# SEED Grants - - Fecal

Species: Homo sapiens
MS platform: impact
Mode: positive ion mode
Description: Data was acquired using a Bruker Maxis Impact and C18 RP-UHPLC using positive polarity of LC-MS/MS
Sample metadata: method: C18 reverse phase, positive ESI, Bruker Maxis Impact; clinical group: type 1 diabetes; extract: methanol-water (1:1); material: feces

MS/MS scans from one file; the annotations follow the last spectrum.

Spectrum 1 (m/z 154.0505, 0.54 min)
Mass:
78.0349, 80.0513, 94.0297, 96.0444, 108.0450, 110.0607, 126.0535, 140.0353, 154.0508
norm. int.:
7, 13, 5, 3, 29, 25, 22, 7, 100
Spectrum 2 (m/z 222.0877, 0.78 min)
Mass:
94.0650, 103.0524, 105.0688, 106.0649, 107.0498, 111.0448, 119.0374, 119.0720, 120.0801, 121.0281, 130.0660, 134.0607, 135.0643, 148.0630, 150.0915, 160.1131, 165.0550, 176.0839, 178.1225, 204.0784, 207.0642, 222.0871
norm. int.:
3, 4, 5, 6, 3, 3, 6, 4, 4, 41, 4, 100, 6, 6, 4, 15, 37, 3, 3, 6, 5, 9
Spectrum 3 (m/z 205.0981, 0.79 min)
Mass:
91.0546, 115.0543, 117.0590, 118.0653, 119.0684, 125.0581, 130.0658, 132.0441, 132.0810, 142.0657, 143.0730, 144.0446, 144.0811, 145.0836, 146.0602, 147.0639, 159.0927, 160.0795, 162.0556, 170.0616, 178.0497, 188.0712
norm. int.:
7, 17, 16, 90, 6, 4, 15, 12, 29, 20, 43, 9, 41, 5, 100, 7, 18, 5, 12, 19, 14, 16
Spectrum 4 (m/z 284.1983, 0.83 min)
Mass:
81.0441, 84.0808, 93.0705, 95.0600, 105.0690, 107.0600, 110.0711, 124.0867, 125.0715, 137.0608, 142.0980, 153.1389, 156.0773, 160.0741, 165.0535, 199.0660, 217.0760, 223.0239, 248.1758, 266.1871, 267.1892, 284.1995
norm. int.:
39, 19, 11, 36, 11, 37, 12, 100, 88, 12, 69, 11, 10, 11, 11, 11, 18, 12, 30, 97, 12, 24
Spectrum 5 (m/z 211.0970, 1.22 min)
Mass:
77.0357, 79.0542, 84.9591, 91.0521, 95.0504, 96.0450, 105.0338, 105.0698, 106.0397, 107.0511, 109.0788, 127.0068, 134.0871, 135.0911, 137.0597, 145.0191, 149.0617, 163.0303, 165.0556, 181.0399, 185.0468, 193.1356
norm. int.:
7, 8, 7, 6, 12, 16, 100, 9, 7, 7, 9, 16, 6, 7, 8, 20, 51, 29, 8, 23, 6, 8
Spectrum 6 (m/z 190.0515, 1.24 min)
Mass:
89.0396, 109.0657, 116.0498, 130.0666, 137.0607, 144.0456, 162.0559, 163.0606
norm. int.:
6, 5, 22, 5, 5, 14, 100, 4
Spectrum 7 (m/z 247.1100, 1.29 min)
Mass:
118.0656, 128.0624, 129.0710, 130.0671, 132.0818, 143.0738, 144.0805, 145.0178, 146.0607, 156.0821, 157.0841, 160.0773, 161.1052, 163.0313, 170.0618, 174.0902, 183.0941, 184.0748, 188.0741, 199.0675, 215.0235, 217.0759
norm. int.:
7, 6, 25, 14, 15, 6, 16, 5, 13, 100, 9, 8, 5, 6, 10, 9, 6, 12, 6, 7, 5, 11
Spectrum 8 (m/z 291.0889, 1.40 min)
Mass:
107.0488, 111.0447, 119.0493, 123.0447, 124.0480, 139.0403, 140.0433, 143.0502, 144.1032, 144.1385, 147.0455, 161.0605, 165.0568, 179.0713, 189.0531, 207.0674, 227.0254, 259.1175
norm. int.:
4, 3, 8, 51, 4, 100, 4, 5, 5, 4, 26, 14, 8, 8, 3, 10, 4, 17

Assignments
1 (154.0505): Composition C7H8NO3+; not identified further. Likely class: Pyridines and derivatives.
Peaks: 154.0508 C7H8NO3+ (precursor); 140.0353 C6H6NO3+; 110.0607 C6H8NO+; 108.0450 C6H6NO+; 96.0444 C5H6NO+; 94.0297 C5H4NO+; 80.0513 C5H6N+; 78.0349 C5H4N+
2 (222.0877): Level 4: C10H11N3O3 | [M+H]+.
Peaks: 222.0871 C10H12N3O3+ (precursor); 204.0784 C10H10N3O2+; 165.0550 C9H9O3+; 150.0915 C9H12NO+; 134.0607 C8H8NO+; 120.0801 C8H10N+; 106.0649 C7H8N+; 105.0688 C8H9+
3 (205.0981): Level 2: Tryptophan | C11H12N2O2 | [M+H]+ | NC(Cc1c[nH]c2ccccc12)C(=O)O Isomers are not excluded.
Peaks: 188.0712 C11H10NO2+; 170.0616 C11H8NO+; 159.0927 C10H11N2+ tryptophan immonium; 146.0602 C9H8NO+; 144.0811 C10H10N+; 142.0657 C10H8N+; 132.0810 C9H10N+ (*Cc1c[nH]c2ccccc12); 130.0658 C9H8N+ indolylmethyl (quinolinium); 118.0653 C8H8N+ (*c1c[nH]c2ccccc12); 115.0543 C9H7+; 91.0546 C7H7+
4 (284.1983): Ion C14H26N3O3+, likely [M+H]+ of C14H25N3O3; structure open. (p = 0.94).
Possible structures for C14H25N3O3 [M+H]+ (probability): CCCCCC(O)CC(=O)NC(CO)Cc1cnc[nH]1 (in silico) (7%); CCC(O)CCCCC(=O)NC(CO)Cc1cnc[nH]1 (in silico) (3%); O=C(CCCCCCCO)NC(CO)Cc1cnc[nH]1 (in silico) (3%); something else (87%)
Peaks: 284.1995 C14H26N3O3+ (precursor); 266.1871 C14H24N3O2+; 248.1758 C14H22N3O+; 160.0741 C5H10N3O3+; 156.0773 C6H10N3O2+; 153.1389 C9H17N2+; 142.0980 C6H12N3O+; 137.0608 C8H9O2+; 125.0715 C6H9N2O+; 124.0867 C6H10N3+; 110.0711 C5H8N3+; 107.0600 C6H7N2+; 105.0690 C8H9+; 95.0600 C5H7N2+; 93.0705 C7H9+; 84.0808 C5H10N+; 81.0441 C4H5N2+
5 (211.0970): Ion C11H15O4+, likely [M+H]+ of C11H14O4; structure open. (p = 0.91).
Possible structures for C11H14O4 [M+H]+ (probability): 2-(2-Hydroxyethoxy)ethyl benzoate, O=C(OCCOCCO)c1ccccc1 (32%); 2-(methoxymethoxy)ethyl benzoate, COCOCCOC(=O)c1ccccc1 (24%); (2-hydroxy-3-methoxypropyl) benzoate, COCC(O)COC(=O)c1ccccc1 (3%); something else (41%)
Peaks: 165.0556 C9H9O3+; 149.0617 C9H9O2+; 137.0597 C8H9O2+; 107.0511 C7H7O+; 105.0698 C8H9+; 105.0338 C7H5O+; 95.0504 C6H7O+; 79.0542 C6H7+
6 (190.0515): Neutral formula C10H7NO3 ([M+H]+); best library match Kynurenic acid, SMILES O=C(O)c1cc(=O)c2ccccc2[nH]1. Stereochemistry is not determined.
Peaks: 162.0559 C9H8NO2+; 144.0456 C9H6NO+; 116.0498 C8H6N+; 89.0396 C7H5+
7 (247.1100): Ion C13H15N2O3+, likely [M+H]+ of C13H14N2O3; structure open.
Possible structures for C13H14N2O3 [M+H]+ (probability): O=C(O)C1Cc2c([nH]c3ccccc23)C(CO)N1 (38%); 3-(2-acetyl-1H-indol-3-yl)-2-aminopropanoic acid, CC(=O)c1[nH]c2ccccc2c1CC(N)C(=O)O (4%); 3-(3-acetylindol-3-yl)-2-aminopropanoic acid, CC(=O)C1(CC(N)C(=O)O)C=Nc2ccccc21 (3%); something else (55%)
Peaks: 188.0741 C11H10NO2+; 183.0941 C12H11N2+; 170.0618 C11H8NO+; 160.0773 C10H10NO+; 156.0821 C11H10N+; 146.0607 C9H8NO+; 144.0805 C10H10N+; 132.0818 C9H10N+; 130.0671 C9H8N+; 129.0710 C10H9+; 118.0656 C8H8N+
8 (291.0889): [M+H]+, C15H14O6, Oc1cc(O)c2c(c1)OC(c1ccc(O)c(O)c1)C(O)C2, epicatechin [level 2] Ambiguous: 3`,4,4`,5,7-Pentahydroxyflavan (Oc1cc(O)c2c(c1)OC(c1ccc(O)c(O)c1)CC2O) fits too.
Peaks: 207.0674 C11H11O4+; 179.0713 C10H11O3+; 165.0568 C9H9O3+; 161.0605 C10H9O2+; 147.0455 C9H7O2+; 143.0502 C10H7O+; 139.0403 C7H7O3+; 123.0447 C7H7O2+; 119.0493 C8H7O+; 111.0447 C6H7O2+
